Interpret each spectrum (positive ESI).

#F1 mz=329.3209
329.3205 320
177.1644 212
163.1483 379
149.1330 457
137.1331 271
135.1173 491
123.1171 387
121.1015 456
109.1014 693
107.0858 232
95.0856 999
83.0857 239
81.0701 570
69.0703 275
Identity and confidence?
Ion formula C24H41+; adduct and structure open. Retention time: 8.1 min.
Fragment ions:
- 69.0703: C5H9+
- 81.0701: C6H9+
- 83.0857: C6H11+
- 95.0856: C7H11+
- 107.0858: C8H11+
- 109.1014: C8H13+
- 121.1015: C9H13+
- 123.1171: C9H15+
- 135.1173: C10H15+
- 137.1331: C10H17+
- 149.1330: C11H17+
- 163.1483: C12H19+
- 177.1644: C13H21+
- 329.3205: precursor

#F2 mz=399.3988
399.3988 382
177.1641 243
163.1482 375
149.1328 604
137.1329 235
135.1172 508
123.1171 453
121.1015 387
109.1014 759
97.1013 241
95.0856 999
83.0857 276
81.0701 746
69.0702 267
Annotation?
Ion formula C29H51+; adduct and structure open. Class: Steroids and steroid derivatives. Retention time: 8.0 min.
Fragment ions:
- 69.0702: C5H9+
- 81.0701: C6H9+
- 83.0857: C6H11+
- 95.0856: C7H11+
- 97.1013: C7H13+
- 109.1014: C8H13+
- 121.1015: C9H13+
- 123.1171: C9H15+
- 135.1172: C10H15+
- 137.1329: C10H17+
- 149.1328: C11H17+
- 163.1482: C12H19+
- 177.1641: C13H21+
- 399.3988: precursor

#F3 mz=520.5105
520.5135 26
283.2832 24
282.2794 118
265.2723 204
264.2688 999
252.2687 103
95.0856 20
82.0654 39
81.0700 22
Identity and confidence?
Lipid: Cer 18:1;O2/16:0 (C34H67NO3, [M+H-H2O]+). Retention time: 7.3 min.
Fragment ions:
- 252.2687: C17H34N+
- 264.2688: C18H34N+
- 282.2794: C18H36NO+
- 520.5135: precursor

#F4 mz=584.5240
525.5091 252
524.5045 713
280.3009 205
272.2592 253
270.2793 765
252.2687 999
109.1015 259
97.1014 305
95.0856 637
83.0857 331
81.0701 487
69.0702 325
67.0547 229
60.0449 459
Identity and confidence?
C35H70NO5+; most likely C35H69NO5 as [M+H]+. No structure assigned. Retention time: 6.7 min.
Fragment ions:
- 60.0449: C2H6NO+
- 67.0547: C5H7+
- 69.0702: C5H9+
- 81.0701: C6H9+
- 83.0857: C6H11+
- 95.0856: C7H11+
- 97.1014: C7H13+
- 109.1015: C8H13+
- 252.2687: C17H34N+
- 270.2793: C17H36NO+
- 272.2592: C16H34NO2+
- 280.3009: C19H38N+
- 524.5045: C33H66NO3+

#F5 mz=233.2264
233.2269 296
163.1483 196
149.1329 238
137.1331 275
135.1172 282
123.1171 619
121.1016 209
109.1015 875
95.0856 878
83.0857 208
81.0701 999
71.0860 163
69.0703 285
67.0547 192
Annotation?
Ion formula C17H29+; adduct and structure open. Retention time: 8.1 min.
Fragment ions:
- 67.0547: C5H7+
- 69.0703: C5H9+
- 71.0860: C5H11+
- 81.0701: C6H9+
- 83.0857: C6H11+
- 95.0856: C7H11+
- 109.1015: C8H13+
- 121.1016: C9H13+
- 123.1171: C9H15+
- 135.1172: C10H15+
- 137.1331: C10H17+
- 149.1329: C11H17+
- 163.1483: C12H19+
- 233.2269: precursor

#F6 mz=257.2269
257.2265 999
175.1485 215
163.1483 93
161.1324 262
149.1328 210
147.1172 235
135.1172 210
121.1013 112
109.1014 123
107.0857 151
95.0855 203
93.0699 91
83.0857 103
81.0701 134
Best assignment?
Ion formula C19H29+; adduct and structure open. Retention time: 7.7 min.
Fragment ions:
- 81.0701: C6H9+
- 83.0857: C6H11+
- 93.0699: C7H9+
- 95.0855: C7H11+
- 107.0857: C8H11+
- 109.1014: C8H13+
- 121.1013: C9H13+
- 135.1172: C10H15+
- 147.1172: C11H15+
- 149.1328: C11H17+
- 161.1324: C12H17+
- 163.1483: C12H19+
- 175.1485: C13H19+
- 257.2265: precursor
Ranked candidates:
- Androstane-3,17-diol, CC12CCC3C(CCC4CC(O)CCC43C)C1CCC2O as [M+H-2H2O]+ 0.16
- CC12CCCC1C1CC=C3CC(O)CCC3(C)C1CC2 as [M+H-H2O]+ 0.09
- CC12CCCC=C1CCC1C2CCC2(C)C(O)CCC12 as [M+H-H2O]+ 0.09
- something else 0.66

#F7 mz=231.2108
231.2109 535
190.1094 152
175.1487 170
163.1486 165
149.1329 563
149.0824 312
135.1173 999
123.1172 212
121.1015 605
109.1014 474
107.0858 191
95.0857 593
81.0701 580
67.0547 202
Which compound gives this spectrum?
Ion formula C17H27+; adduct and structure open. Retention time: 8.1 min.
Fragment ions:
- 67.0547: C5H7+
- 81.0701: C6H9+
- 95.0857: C7H11+
- 107.0858: C8H11+
- 109.1014: C8H13+
- 121.1015: C9H13+
- 123.1172: C9H15+
- 135.1173: C10H15+
- 149.1329: C11H17+
- 163.1486: C12H19+
- 175.1487: C13H19+
- 231.2109: precursor
Ranked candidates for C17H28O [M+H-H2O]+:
- OC1(C2CCC3CCCCC3C2)C2CCCCC21 0.05
- 8-(cyclohepten-1-yl)spiro[4.5]decan-8-ol, OC1(C2=CCCCCC2)CCC2(CCCC2)CC1 0.05
- di(cycloocten-1-yl)methanol, OC(C1=CCCCCCC1)C1=CCCCCCC1 0.04
- something else 0.86

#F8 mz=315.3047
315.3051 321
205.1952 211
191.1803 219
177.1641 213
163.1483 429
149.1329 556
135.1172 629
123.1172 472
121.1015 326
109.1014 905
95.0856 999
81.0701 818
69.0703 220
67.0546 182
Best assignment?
Ion formula C23H39+; adduct and structure open. Retention time: 8.0 min.
Fragment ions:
- 67.0546: C5H7+
- 69.0703: C5H9+
- 81.0701: C6H9+
- 95.0856: C7H11+
- 109.1014: C8H13+
- 121.1015: C9H13+
- 123.1172: C9H15+
- 135.1172: C10H15+
- 149.1329: C11H17+
- 163.1483: C12H19+
- 177.1641: C13H21+
- 191.1803: C14H23+
- 205.1952: C15H25+
- 315.3051: precursor

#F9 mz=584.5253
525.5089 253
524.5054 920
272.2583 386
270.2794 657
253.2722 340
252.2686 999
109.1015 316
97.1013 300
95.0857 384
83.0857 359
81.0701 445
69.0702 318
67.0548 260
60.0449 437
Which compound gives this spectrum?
C35H70NO5+; most likely C35H69NO5 as [M+H]+. No structure assigned. Retention time: 6.4 min.
Fragment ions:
- 60.0449: C2H6NO+
- 67.0548: C5H7+
- 69.0702: C5H9+
- 81.0701: C6H9+
- 83.0857: C6H11+
- 95.0857: C7H11+
- 97.1013: C7H13+
- 109.1015: C8H13+
- 252.2686: C17H34N+
- 270.2794: C17H36NO+
- 272.2583: C16H34NO2+
- 524.5054: C33H66NO3+

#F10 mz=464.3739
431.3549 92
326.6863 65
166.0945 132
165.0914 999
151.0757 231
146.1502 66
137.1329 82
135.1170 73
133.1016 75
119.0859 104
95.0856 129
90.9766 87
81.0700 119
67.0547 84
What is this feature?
Ion formula C28H50NO4+; adduct and structure open. Retention time: 6.2 min.
Fragment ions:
- 67.0547: C5H7+
- 81.0700: C6H9+
- 95.0856: C7H11+
- 119.0859: C9H11+
- 133.1016: C10H13+
- 135.1170: C10H15+
- 137.1329: C10H17+
- 151.0757: C9H11O2+
- 165.0914: C10H13O2+

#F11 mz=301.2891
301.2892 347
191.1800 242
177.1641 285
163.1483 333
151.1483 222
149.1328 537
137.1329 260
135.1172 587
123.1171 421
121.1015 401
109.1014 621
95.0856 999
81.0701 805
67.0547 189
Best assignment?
Ion formula C22H37+; adduct and structure open. Retention time: 8.0 min.
Fragment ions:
- 67.0547: C5H7+
- 81.0701: C6H9+
- 95.0856: C7H11+
- 109.1014: C8H13+
- 121.1015: C9H13+
- 123.1171: C9H15+
- 135.1172: C10H15+
- 137.1329: C10H17+
- 149.1328: C11H17+
- 151.1483: C11H19+
- 163.1483: C12H19+
- 177.1641: C13H21+
- 191.1800: C14H23+
- 301.2892: precursor

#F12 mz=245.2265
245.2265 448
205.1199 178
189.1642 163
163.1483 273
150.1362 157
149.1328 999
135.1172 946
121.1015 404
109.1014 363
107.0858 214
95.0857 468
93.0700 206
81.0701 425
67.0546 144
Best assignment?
Ion formula C18H29+; adduct and structure open. Retention time: 8.0 min.
Fragment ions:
- 67.0546: C5H7+
- 81.0701: C6H9+
- 93.0700: C7H9+
- 95.0857: C7H11+
- 107.0858: C8H11+
- 109.1014: C8H13+
- 121.1015: C9H13+
- 135.1172: C10H15+
- 149.1328: C11H17+
- 163.1483: C12H19+
- 189.1642: C14H21+
- 245.2265: precursor

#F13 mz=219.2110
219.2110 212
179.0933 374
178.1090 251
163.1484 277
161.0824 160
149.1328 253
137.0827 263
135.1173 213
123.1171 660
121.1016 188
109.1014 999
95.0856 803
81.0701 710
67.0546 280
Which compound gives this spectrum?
Ion formula C16H27+; adduct and structure open. Retention time: 7.8 min.
Fragment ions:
- 67.0546: C5H7+
- 81.0701: C6H9+
- 95.0856: C7H11+
- 109.1014: C8H13+
- 121.1016: C9H13+
- 123.1171: C9H15+
- 135.1173: C10H15+
- 149.1328: C11H17+
- 163.1484: C12H19+
- 219.2110: precursor

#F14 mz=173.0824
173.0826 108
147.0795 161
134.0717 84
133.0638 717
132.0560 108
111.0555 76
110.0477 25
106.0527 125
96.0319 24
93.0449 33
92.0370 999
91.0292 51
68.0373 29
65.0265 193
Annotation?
Ion formula C9H9N4+; adduct and structure open. Possibly formed in the source. Retention time: 8.0 min.
Fragment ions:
- 65.0265: C4H3N+•
- 91.0292: C5H3N2+
- 92.0370: C5H4N2+•
- 106.0527: C6H6N2+•
- 132.0560: C7H6N3+
- 133.0638: C7H7N3+•
- 134.0717: C7H8N3+
- 147.0795: C8H9N3+•
- 173.0826: precursor

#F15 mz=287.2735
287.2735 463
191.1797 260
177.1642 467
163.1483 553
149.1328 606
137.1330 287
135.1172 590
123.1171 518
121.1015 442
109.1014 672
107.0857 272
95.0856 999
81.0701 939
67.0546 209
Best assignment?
Ion formula C21H35+; adduct and structure open. Retention time: 7.8 min.
Fragment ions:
- 67.0546: C5H7+
- 81.0701: C6H9+
- 95.0856: C7H11+
- 107.0857: C8H11+
- 109.1014: C8H13+
- 121.1015: C9H13+
- 123.1171: C9H15+
- 135.1172: C10H15+
- 137.1330: C10H17+
- 149.1328: C11H17+
- 163.1483: C12H19+
- 177.1642: C13H21+
- 191.1797: C14H23+
- 287.2735: precursor

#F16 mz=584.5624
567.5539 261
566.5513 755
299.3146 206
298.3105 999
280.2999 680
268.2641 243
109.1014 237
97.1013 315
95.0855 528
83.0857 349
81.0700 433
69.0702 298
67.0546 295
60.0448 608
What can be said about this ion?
C36H74NO4+; most likely C36H73NO4 as [M+H]+. No structure assigned. Class: Sphingolipids. Retention time: 7.0 min.
Fragment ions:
- 60.0448: C2H6NO+
- 67.0546: C5H7+
- 69.0702: C5H9+
- 81.0700: C6H9+
- 83.0857: C6H11+
- 95.0855: C7H11+
- 97.1013: C7H13+
- 109.1014: C8H13+
- 268.2641: C17H34NO+
- 280.2999: C19H38N+
- 298.3105: C19H40NO+
- 566.5513: C36H72NO3+

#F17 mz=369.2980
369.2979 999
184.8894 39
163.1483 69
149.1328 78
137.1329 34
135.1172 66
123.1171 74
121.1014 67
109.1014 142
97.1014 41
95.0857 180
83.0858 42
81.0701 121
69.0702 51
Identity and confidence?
Best formula C20H42O4 as [M+Na]+; not identified further. Retention time: 6.6 min.
Fragment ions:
- 69.0702: C5H9+
- 81.0701: C6H9+
- 83.0858: C6H11+
- 95.0857: C7H11+
- 97.1014: C7H13+
- 109.1014: C8H13+
- 121.1014: C9H13+
- 123.1171: C9H15+
- 135.1172: C10H15+
- 137.1329: C10H17+
- 149.1328: C11H17+
- 163.1483: C12H19+
- 369.2979: precursor

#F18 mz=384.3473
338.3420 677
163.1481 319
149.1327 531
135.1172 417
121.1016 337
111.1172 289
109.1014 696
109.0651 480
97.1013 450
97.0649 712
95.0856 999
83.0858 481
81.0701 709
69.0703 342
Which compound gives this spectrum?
Ion formula C23H46NO3+; adduct and structure open. Retention time: 7.0 min.
Fragment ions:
- 69.0703: C5H9+
- 81.0701: C6H9+
- 83.0858: C6H11+
- 95.0856: C7H11+
- 97.0649: C6H9O+
- 97.1013: C7H13+
- 109.0651: C7H9O+
- 109.1014: C8H13+
- 111.1172: C8H15+
- 121.1016: C9H13+
- 135.1172: C10H15+
- 149.1327: C11H17+
- 163.1481: C12H19+
- 338.3420: C22H44NO+

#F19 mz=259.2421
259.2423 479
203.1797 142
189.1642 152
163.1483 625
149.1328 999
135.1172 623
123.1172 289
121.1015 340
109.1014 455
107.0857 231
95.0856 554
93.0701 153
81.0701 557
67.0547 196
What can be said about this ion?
Ion formula C19H31+; adduct and structure open. Retention time: 8.1 min.
Fragment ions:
- 67.0547: C5H7+
- 81.0701: C6H9+
- 93.0701: C7H9+
- 95.0856: C7H11+
- 107.0857: C8H11+
- 109.1014: C8H13+
- 121.1015: C9H13+
- 123.1172: C9H15+
- 135.1172: C10H15+
- 149.1328: C11H17+
- 163.1483: C12H19+
- 189.1642: C14H21+
- 203.1797: C15H23+
- 259.2423: precursor

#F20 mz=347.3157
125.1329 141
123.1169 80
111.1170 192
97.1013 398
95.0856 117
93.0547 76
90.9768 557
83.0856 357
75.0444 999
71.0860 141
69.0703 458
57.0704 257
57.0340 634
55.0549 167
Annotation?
C20H43O4+; most likely C20H42O4 as [M+H]+. No structure assigned. Retention time: 6.6 min.
Fragment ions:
- 55.0549: C4H7+
- 57.0340: C3H5O+
- 57.0704: C4H9+
- 69.0703: C5H9+
- 71.0860: C5H11+
- 75.0444: C3H7O2+
- 83.0856: C6H11+
- 93.0547: C3H9O3+
- 95.0856: C7H11+
- 97.1013: C7H13+
- 111.1170: C8H15+
- 123.1169: C9H15+
- 125.1329: C9H17+
Ranked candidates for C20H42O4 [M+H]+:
- 3-(2-hydroxyheptadecoxy)propane-1,2-diol, CCCCCCCCCCCCCCCC(O)COCC(O)CO 0.05
- 1-O-(2R-methoxy-hexadecyl)-glycerol, CCCCCCCCCCCCCCC(COCC(O)CO)OC 0.05
- something else 0.90

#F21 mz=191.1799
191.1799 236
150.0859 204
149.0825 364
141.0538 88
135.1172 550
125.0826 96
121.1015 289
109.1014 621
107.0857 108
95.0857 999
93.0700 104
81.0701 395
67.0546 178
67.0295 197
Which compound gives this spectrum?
Ion formula C14H23+; adduct and structure open. Retention time: 8.1 min.
Fragment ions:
- 67.0546: C5H7+
- 81.0701: C6H9+
- 93.0700: C7H9+
- 95.0857: C7H11+
- 107.0857: C8H11+
- 109.1014: C8H13+
- 121.1015: C9H13+
- 135.1172: C10H15+
- 191.1799: precursor

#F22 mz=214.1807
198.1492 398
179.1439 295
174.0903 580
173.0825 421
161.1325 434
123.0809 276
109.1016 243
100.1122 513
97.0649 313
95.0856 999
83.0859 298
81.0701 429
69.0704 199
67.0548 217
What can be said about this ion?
Ion formula C12H24NO2+; adduct and structure open. Retention time: 7.1 min.
Fragment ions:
- 67.0548: C5H7+
- 69.0704: C5H9+
- 81.0701: C6H9+
- 83.0859: C6H11+
- 95.0856: C7H11+
- 97.0649: C6H9O+
- 109.1016: C8H13+
- 161.1325: C12H17+
- 179.1439: C12H19O+
- 198.1492: C11H20NO2+

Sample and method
Source: Homo sapiens
Acquired on: Q Exactive
Preparation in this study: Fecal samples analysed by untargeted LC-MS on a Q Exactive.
Clinical group: inflammatory bowel disease
Material: feces
Title: IBD Stool Samples Metabolomics
